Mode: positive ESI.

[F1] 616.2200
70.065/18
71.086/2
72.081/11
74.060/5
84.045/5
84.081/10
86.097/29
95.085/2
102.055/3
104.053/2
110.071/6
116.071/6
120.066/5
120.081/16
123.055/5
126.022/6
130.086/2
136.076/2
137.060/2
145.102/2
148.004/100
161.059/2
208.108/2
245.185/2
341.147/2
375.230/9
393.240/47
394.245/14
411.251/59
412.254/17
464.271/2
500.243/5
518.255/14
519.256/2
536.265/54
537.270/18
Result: C26H43NNaO10S2+; most likely C26H43NO10S2 as [M+Na]+. No structure assigned. Class: Steroids and steroid derivatives. RT = 181 s.
Assigned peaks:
  536.265 C26H43NNaO7S+ (loss of SO3)
  518.255 C26H41NNaO6S+ (loss of H2O4S)
  411.251 C24H36NaO4+
  126.022 C2H8NO3S+
  120.081 C8H10N+
  120.066 C4H10NO3+
  116.071 C5H10NO2+
  86.097 C5H12N+
  84.081 C5H10N+
  84.045 C4H6NO+
  74.060 C3H8NO+
  72.081 C4H10N+
  70.065 C4H8N+
Possible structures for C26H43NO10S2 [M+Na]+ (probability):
  CC(CCC(=O)NCCS(=O)(=O)O)C1CCC2C3C(=O)CC4CC(OS(=O)(=O)O)CCC4(C)C3CC(O)C12C (in silico), p=7%
  CC(CCC(=O)NCCS(=O)(=O)O)C1CCC2C3C(OS(=O)(=O)O)CC4CC(=O)CCC4(C)C3CC(O)C12C (in silico), p=4%
  none of these, p=89%

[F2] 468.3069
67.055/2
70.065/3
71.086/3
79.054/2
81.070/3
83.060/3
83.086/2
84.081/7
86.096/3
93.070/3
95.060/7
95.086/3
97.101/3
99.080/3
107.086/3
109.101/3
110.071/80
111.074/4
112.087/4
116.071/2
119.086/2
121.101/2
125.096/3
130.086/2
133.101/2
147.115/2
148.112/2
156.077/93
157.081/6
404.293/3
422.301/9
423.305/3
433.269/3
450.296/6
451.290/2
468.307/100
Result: C24H42N3O6+; most likely C24H41N3O6 as [M+H]+. No structure assigned. Class: Carboxylic acids and derivatives. RT = 183 s.
Assigned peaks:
  468.307 C24H42N3O6+ precursor
  450.296 C24H40N3O5+ (loss of H2O)
  422.301 C23H40N3O4+ (loss of CH2O2)
  156.077 C6H10N3O2+
  112.087 C5H10N3+
  110.071 C5H8N3+
  95.060 C5H7N2+
  84.081 C5H10N+

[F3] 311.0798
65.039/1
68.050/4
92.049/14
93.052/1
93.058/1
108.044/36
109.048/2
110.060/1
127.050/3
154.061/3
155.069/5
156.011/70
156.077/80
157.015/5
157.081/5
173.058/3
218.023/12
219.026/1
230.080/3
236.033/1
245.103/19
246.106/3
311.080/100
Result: Sulfadimethoxine, C12H14N4O4S, [M+H]+, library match (level 2). SMILES COc1cc(NS(=O)(=O)c2ccc(N)cc2)nc(OC)n1 Could also be Sulfadoxine (COc1ncnc(NS(=O)(=O)c2ccc(N)cc2)c1OC). (Benzenoids / Benzene and substituted derivatives). RT = 184 s.
Assigned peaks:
  311.080 C12H15N4O4S+ precursor
  245.103 C12H13N4O2+ (loss of H2O2S)
  218.023 C6H8N3O4S+ (loss of C6H7N)
  156.077 C6H10N3O2+
  156.011 C6H6NO2S+
  154.061 C6H8N3O2+
  127.050 C5H7N2O2+
  110.060 C6H8NO+
  108.044 C6H6NO+
  92.049 C6H6N+
  65.039 C5H5+

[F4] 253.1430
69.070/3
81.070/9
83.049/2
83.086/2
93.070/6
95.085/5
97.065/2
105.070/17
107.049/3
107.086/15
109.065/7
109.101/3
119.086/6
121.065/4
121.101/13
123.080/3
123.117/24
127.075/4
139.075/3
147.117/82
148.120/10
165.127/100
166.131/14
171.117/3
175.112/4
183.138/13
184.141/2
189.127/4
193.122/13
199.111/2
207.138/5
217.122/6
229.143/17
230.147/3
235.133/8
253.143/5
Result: Composition C14H21O4+; not identified further. RT = 189 s.
Assigned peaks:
  253.143 C14H21O4+ precursor
  235.133 C14H19O3+ (loss of H2O)
  217.122 C14H17O2+ (loss of 2 H2O)
  207.138 C13H19O2+ (loss of CH2O2)
  193.122 C12H17O2+ (loss of C2H4O2)
  189.127 C13H17O+ (loss of CH2O2 + H2O)
  183.138 C11H19O2+ (loss of C3H2O2)
  175.112 C12H15O+ (loss of C2H6O3)
  165.127 C11H17O+ (loss of C3H4O3)
  147.117 C11H15+
  123.117 C9H15+
  121.065 C8H9O+
  119.086 C9H11+
  109.065 C7H9O+
  107.086 C8H11+
  105.070 C8H9+
  95.085 C7H11+
  93.070 C7H9+
  81.070 C6H9+

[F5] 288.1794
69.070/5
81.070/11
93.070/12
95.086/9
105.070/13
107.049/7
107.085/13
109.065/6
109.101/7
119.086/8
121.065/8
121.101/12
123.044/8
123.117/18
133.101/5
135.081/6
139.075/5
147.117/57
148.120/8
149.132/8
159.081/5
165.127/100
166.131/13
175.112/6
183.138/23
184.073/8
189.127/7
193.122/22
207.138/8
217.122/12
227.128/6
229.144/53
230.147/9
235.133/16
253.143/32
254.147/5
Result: C14H26NO5+; most likely C14H22O5 as [M+NH4]+. No structure assigned. RT = 189 s.
Assigned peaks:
  253.143 C14H21O4+ (loss of H2O + NH3)
  235.133 C14H19O3+ (loss of 2 H2O + NH3)
  229.144 C12H21O4+ (loss of C2H5NO)
  227.128 C12H19O4+ (loss of C2H7NO)
  217.122 C14H17O2+ (loss of H9NO3)
  207.138 C13H19O2+ (loss of CH7NO3)
  193.122 C12H17O2+ (loss of C2H9NO3)
  189.127 C13H17O+ (loss of CH9NO4)
  183.138 C11H19O2+
  175.112 C12H15O+
  165.127 C11H17O+
  159.081 C11H11O+
  149.132 C11H17+
  147.117 C11H15+
  139.075 C8H11O2+
  135.081 C9H11O+
  123.117 C9H15+
  123.044 C7H7O2+
  121.065 C8H9O+
  119.086 C9H11+
  109.101 C8H13+
  109.065 C7H9O+
  107.085 C8H11+
  107.049 C7H7O+
  105.070 C8H9+
  95.086 C7H11+
  93.070 C7H9+
  81.070 C6H9+
  69.070 C5H9+

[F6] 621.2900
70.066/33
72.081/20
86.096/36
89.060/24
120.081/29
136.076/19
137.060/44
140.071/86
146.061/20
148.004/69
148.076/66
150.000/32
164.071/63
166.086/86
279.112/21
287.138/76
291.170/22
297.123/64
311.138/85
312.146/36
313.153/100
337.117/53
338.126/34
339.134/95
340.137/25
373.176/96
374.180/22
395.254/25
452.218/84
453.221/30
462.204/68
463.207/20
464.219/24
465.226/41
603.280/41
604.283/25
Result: C33H41N4O8+; most likely C33H40N4O8 as [M+H]+. No structure assigned. Class: Tetrapyrroles and derivatives. RT = 190 s.
Assigned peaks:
  603.280 C33H39N4O7+ (loss of H2O)
  452.218 C25H30N3O5+
  395.254 C21H35N2O5+
  373.176 C20H25N2O5+
  339.134 C19H19N2O4+
  337.117 C19H17N2O4+
  313.153 C18H21N2O3+
  311.138 C18H19N2O3+
  297.123 C17H17N2O3+
  291.170 C16H23N2O3+
  287.138 C16H19N2O3+
  279.112 C17H15N2O2+
  166.086 C9H12NO2+
  164.071 C9H10NO2+
  148.076 C9H10NO+
  146.061 C9H8NO+
  140.071 C7H10NO2+
  137.060 C8H9O2+
  136.076 C8H10NO+
  120.081 C8H10N+
  86.096 C5H12N+
  72.081 C4H10N+
  70.066 C4H8N+

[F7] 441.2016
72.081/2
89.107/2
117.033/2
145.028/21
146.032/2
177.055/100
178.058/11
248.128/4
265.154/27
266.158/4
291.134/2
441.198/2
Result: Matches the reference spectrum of Diferuloyl putrescine. Formula C24H28N2O6, ion [M+H]+, structure COc1cc(C=CC(=O)NCCCCNC(=O)C=Cc2ccc(O)c(OC)c2)ccc1O. Class: Phenols. RT = 190 s.
Assigned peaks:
  441.198 C24H29N2O6+ precursor
  291.134 C15H19N2O4+ (*C(=O)NCCCCNC(=O)C=Cc1ccc(O)c(OC)c1)
  265.154 C14H21N2O3+ (*NCCCCNC(=O)C=Cc1ccc(O)c(OC)c1)
  248.128 C14H18NO3+ (*CCCCNC(=O)C=Cc1ccc(O)c(OC)c1)
  177.055 C10H9O3+ feruloyl acylium
  145.028 C9H5O2+
  117.033 C8H5O+

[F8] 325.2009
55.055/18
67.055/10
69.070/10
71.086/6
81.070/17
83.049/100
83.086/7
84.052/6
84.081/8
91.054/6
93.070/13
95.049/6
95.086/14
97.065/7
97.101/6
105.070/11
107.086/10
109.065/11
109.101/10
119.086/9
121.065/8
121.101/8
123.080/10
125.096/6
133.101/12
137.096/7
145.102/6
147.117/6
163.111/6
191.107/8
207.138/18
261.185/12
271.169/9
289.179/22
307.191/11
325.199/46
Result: Composition C18H29O5+; not identified further. RT = 193 s.
Assigned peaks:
  325.199 C18H29O5+ precursor
  307.191 C18H27O4+ (loss of H2O)
  289.179 C18H25O3+ (loss of 2 H2O)
  271.169 C18H23O2+ (loss of 3 H2O)
  261.185 C17H25O2+ (loss of CH2O2 + H2O)
  207.138 C13H19O2+
  191.107 C12H15O2+
  163.111 C11H15O+
  147.117 C11H15+
  145.102 C11H13+
  137.096 C9H13O+
  125.096 C8H13O+
  123.080 C8H11O+
  121.065 C8H9O+
  119.086 C9H11+
  109.101 C8H13+
  109.065 C7H9O+
  107.086 C8H11+
  105.070 C8H9+
  97.101 C7H13+
  97.065 C6H9O+
  95.086 C7H11+
  95.049 C6H7O+
  93.070 C7H9+
  91.054 C7H7+
  83.086 C6H11+
  83.049 C5H7O+
  81.070 C6H9+
  71.086 C5H11+
  69.070 C5H9+
  67.055 C5H7+
  55.055 C4H7+

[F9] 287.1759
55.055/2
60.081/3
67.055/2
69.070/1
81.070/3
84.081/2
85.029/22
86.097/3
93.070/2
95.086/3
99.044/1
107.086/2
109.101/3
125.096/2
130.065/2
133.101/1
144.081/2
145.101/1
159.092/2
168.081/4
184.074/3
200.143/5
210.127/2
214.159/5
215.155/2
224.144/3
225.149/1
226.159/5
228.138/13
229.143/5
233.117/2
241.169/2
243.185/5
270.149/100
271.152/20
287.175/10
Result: C17H23N2O2+; most likely C17H22N2O2 as [M+H]+. No structure assigned. RT = 194 s.
Assigned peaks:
  287.175 C17H23N2O2+ precursor
  270.149 C17H20NO2+ (loss of NH3)
  243.185 C16H23N2+ (loss of CO2)
  228.138 C15H18NO+ (loss of C2H5NO)
  226.159 C16H20N+ (loss of CH3NO2)
  214.159 C15H20N+ (loss of C2H3NO2)
  200.143 C14H18N+ (loss of C3H5NO2)
  85.029 C4H5O2+

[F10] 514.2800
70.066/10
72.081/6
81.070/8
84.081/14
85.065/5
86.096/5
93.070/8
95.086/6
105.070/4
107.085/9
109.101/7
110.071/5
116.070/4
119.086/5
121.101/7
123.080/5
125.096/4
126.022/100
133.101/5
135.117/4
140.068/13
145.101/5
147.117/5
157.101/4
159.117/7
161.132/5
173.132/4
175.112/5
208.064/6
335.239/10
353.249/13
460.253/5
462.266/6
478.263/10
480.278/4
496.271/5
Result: C26H44NO7S+; most likely C26H43NO7S as [M+H]+. No structure assigned. Class: Steroids and steroid derivatives. RT = 199 s.
Assigned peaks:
  496.271 C26H42NO6S+ (loss of H2O)
  478.263 C26H40NO5S+ (loss of 2 H2O)
  460.253 C26H38NO4S+ (loss of 3 H2O)
  208.064 C7H14NO4S+
  175.112 C12H15O+
  173.132 C13H17+
  161.132 C12H17+
  159.117 C12H15+
  157.101 C12H13+
  147.117 C11H15+
  145.101 C11H13+
  135.117 C10H15+
  126.022 C2H8NO3S+
  125.096 C8H13O+
  123.080 C8H11O+
  119.086 C9H11+
  116.070 C5H10NO2+
  109.101 C8H13+
  107.085 C8H11+
  105.070 C8H9+
  95.086 C7H11+
  93.070 C7H9+
  86.096 C5H12N+
  85.065 C5H9O+
  84.081 C5H10N+
  81.070 C6H9+
  72.081 C4H10N+
  70.066 C4H8N+
Possible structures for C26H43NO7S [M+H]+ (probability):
  CC(CCC(=O)NCCS(=O)(=O)O)C1CCC2C3C(=O)C(O)C4CC(O)CCC4(C)C3CCC12C (in silico), p=6%
  7-oxo-taurodeoxycholate, CC(CCC(=O)NCCS(=O)(=O)O)C1CCC2C3C(=O)CC4CC(O)CCC4(C)C3CC(O)C12C, p=6%
  none of these, p=88%

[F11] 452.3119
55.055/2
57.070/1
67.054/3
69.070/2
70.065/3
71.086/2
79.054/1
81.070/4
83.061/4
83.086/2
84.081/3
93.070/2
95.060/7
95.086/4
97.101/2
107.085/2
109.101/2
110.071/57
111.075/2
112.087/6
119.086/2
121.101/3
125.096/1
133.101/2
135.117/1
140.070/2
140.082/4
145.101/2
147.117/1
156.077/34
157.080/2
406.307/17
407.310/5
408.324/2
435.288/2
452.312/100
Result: C24H42N3O5+; most likely C24H41N3O5 as [M+H]+. No structure assigned. Class: Carboxylic acids and derivatives. RT = 205 s.
Assigned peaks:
  452.312 C24H42N3O5+ precursor
  406.307 C23H40N3O3+ (loss of CH2O2)
  156.077 C6H10N3O2+
  140.082 C6H10N3O+
  112.087 C5H10N3+
  110.071 C5H8N3+
  109.101 C8H13+
  95.086 C7H11+
  95.060 C5H7N2+
  93.070 C7H9+
  84.081 C5H10N+
  83.061 C4H7N2+
  81.070 C6H9+
  70.065 C4H8N+
  69.070 C5H9+
  67.054 C5H7+
Possible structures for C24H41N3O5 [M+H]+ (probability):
  O=C(O)CCCCCCCCCCCCCCCCC(=O)NC(Cc1cnc[nH]1)C(=O)O (in silico), p=9%
  O=C(CCCCCCCC1OC1CCCCCCCCO)NC(Cc1cnc[nH]1)C(=O)O (in silico), p=5%
  none of these, p=86%

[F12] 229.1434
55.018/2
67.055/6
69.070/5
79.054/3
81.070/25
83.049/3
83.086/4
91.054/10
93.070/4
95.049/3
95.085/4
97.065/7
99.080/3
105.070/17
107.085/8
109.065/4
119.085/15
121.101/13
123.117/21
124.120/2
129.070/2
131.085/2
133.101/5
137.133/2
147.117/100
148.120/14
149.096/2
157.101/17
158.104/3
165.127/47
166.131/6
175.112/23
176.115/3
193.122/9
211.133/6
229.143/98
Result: Composition C12H21O4+; not identified further. RT = 206 s.
Assigned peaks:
  229.143 C12H21O4+ precursor
  211.133 C12H19O3+ (loss of H2O)
  193.122 C12H17O2+ (loss of 2 H2O)
  175.112 C12H15O+ (loss of 3 H2O)
  165.127 C11H17O+ (loss of CH2O2 + H2O)
  157.101 C12H13+ (loss of H8O4)
  147.117 C11H15+ (loss of CH6O4)
  123.117 C9H15+
  119.085 C9H11+
  107.085 C8H11+
  105.070 C8H9+
  97.065 C6H9O+
  95.085 C7H11+
  93.070 C7H9+
  91.054 C7H7+
  81.070 C6H9+
  69.070 C5H9+
  67.055 C5H7+

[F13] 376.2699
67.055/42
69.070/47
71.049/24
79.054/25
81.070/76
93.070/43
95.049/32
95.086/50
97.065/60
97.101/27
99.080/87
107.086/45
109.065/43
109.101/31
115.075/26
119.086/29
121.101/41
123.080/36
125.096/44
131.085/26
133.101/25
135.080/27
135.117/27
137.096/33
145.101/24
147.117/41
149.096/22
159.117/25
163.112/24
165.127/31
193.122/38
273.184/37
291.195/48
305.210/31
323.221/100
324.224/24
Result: C19H38NO6+; most likely C19H34O6 as [M+NH4]+. No structure assigned. RT = 208 s.
Assigned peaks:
  323.221 C19H31O4+ (loss of 2 H2O + NH3)
  305.210 C19H29O3+ (loss of H9NO3)
  291.195 C18H27O3+ (loss of CH11NO3)
  273.184 C18H25O2+
  193.122 C12H17O2+
  165.127 C11H17O+
  163.112 C11H15O+
  159.117 C12H15+
  149.096 C10H13O+
  147.117 C11H15+
  145.101 C11H13+
  137.096 C9H13O+
  135.117 C10H15+
  135.080 C9H11O+
  131.085 C10H11+
  125.096 C8H13O+
  123.080 C8H11O+
  119.086 C9H11+
  115.075 C6H11O2+
  109.101 C8H13+
  109.065 C7H9O+
  107.086 C8H11+
  99.080 C6H11O+
  97.101 C7H13+
  97.065 C6H9O+
  95.086 C7H11+
  95.049 C6H7O+
  93.070 C7H9+
  81.070 C6H9+
  79.054 C6H7+
  71.049 C4H7O+
  69.070 C5H9+
  67.055 C5H7+

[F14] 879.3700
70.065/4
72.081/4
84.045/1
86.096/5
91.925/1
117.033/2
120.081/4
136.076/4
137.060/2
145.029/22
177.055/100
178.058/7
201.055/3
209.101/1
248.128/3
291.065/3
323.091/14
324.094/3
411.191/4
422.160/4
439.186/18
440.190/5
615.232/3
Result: Not annotated. RT = 211 s

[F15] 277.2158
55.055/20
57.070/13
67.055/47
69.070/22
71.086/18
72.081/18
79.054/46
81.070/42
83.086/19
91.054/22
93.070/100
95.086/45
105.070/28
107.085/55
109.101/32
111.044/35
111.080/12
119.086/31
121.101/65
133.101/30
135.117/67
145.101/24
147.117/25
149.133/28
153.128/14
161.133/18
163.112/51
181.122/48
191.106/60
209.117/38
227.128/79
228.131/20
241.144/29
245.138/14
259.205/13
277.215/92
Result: Composition C18H29O2+; not identified further. RT = 212 s.
Assigned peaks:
  277.215 C18H29O2+ precursor
  259.205 C18H27O+ (loss of H2O)
  191.106 C12H15O2+ (loss of C6H14)
  181.122 C11H17O2+ (loss of C7H12)
  163.112 C11H15O+
  161.133 C12H17+
  153.128 C10H17O+
  149.133 C11H17+
  147.117 C11H15+
  145.101 C11H13+
  135.117 C10H15+
  119.086 C9H11+
  111.080 C7H11O+
  111.044 C6H7O2+
  109.101 C8H13+
  107.085 C8H11+
  105.070 C8H9+
  95.086 C7H11+
  93.070 C7H9+
  91.054 C7H7+
  83.086 C6H11+
  81.070 C6H9+
  79.054 C6H7+
  71.086 C5H11+
  69.070 C5H9+
  67.055 C5H7+
  57.070 C4H9+
  55.055 C4H7+

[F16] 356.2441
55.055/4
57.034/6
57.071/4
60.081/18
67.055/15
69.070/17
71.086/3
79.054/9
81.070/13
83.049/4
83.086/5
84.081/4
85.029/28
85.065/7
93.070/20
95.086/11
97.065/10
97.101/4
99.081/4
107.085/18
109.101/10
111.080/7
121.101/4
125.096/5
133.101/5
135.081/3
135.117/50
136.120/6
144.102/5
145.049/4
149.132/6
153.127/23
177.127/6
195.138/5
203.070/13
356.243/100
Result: Fragments are those of a acylcarnitine. Mass fits CAR 12:2;O, C19H33NO5, as [M+H]+. RT = 213 s.
Assigned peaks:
  356.243 C19H34NO5+ precursor
  195.138 C12H19O2+
  177.127 C12H17O+
  153.127 C10H17O+
  149.132 C11H17+
  145.049 C6H9O4+
  144.102 C7H14NO2+
  135.117 C10H15+
  135.081 C9H11O+
  125.096 C8H13O+
  111.080 C7H11O+
  109.101 C8H13+
  107.085 C8H11+
  99.081 C6H11O+
  97.101 C7H13+
  97.065 C6H9O+
  95.086 C7H11+
  93.070 C7H9+
  85.065 C5H9O+
  85.029 C4H5O2+
  84.081 C5H10N+
  83.086 C6H11+
  83.049 C5H7O+
  81.070 C6H9+
  79.054 C6H7+
  71.086 C5H11+
  69.070 C5H9+
  67.055 C5H7+
  60.081 C3H10N+
  57.071 C4H9+
  57.034 C3H5O+
  55.055 C4H7+

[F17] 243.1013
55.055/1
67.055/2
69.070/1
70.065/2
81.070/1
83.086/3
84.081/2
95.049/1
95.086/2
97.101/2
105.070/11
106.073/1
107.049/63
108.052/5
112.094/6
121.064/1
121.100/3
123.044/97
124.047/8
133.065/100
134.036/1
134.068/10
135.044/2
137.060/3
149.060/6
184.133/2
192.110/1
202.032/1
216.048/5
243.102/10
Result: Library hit: Equol; C15H14O3; [M+H]+; Oc1ccc(C2COc3cc(O)ccc3C2)cc1. (Phenylpropanoids and polyketides / Isoflavonoids). RT = 214 s.
Assigned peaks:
  243.102 C15H15O3+ precursor
  149.060 C9H9O2+ (*C1COc2cc(O)ccc2C1)
  137.060 C8H9O2+
  135.044 C8H7O2+
  133.065 C9H9O+
  123.044 C7H7O2+
  121.064 C8H9O+
  107.049 C7H7O+ hydroxybenzyl
  105.070 C8H9+
  95.049 C6H7O+ (*c1ccc(O)cc1)
  81.070 C6H9+

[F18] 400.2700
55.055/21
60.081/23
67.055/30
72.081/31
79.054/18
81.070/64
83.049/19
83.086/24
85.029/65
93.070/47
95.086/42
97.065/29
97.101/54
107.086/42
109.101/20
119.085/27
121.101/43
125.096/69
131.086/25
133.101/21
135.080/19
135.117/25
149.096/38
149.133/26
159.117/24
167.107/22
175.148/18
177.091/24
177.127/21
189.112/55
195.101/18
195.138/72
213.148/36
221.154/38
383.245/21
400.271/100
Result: Level 3: CAR 14:2;O2 | C21H37NO6 | [M+H]+. The places of the oxygens and of any double bond are not determined. RT = 215 s.
Assigned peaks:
  400.271 C21H38NO6+ precursor
  383.245 C21H35O6+ (loss of NH3)
  221.154 C14H21O2+
  213.148 C12H21O3+
  195.138 C12H19O2+
  195.101 C11H15O3+
  189.112 C9H17O4+
  177.127 C12H17O+
  177.091 C11H13O2+
  175.148 C13H19+
  167.107 C10H15O2+
  159.117 C12H15+
  149.133 C11H17+
  149.096 C10H13O+
  135.117 C10H15+
  135.080 C9H11O+
  131.086 C10H11+
  125.096 C8H13O+
  119.085 C9H11+
  109.101 C8H13+
  107.086 C8H11+
  97.101 C7H13+
  97.065 C6H9O+
  95.086 C7H11+
  93.070 C7H9+
  85.029 C4H5O2+
  83.086 C6H11+
  83.049 C5H7O+
  81.070 C6H9+
  79.054 C6H7+
  72.081 C4H10N+
  67.055 C5H7+
  60.081 C3H10N+
  55.055 C4H7+

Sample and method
Sample origin: Mus musculus
Acquired on: Q Exactive
Preparation in this study: Fecal samples extracted and analysed by C18 reversed-phase UHPLC on a Thermo Q Exactive, positive-mode LC-MS/MS.
Medium: regular chow diet
Time: before sleep disruption
Method: C18 RP UHPLC, Q Exactive, positive mode
Strain: C57BL/6N
Latitude and longitude as deposited: 42.06 N, 87.67 W
Treatment: control (no sleep disruption)
Material: feces
Title: ONR MouseStudy
Accession: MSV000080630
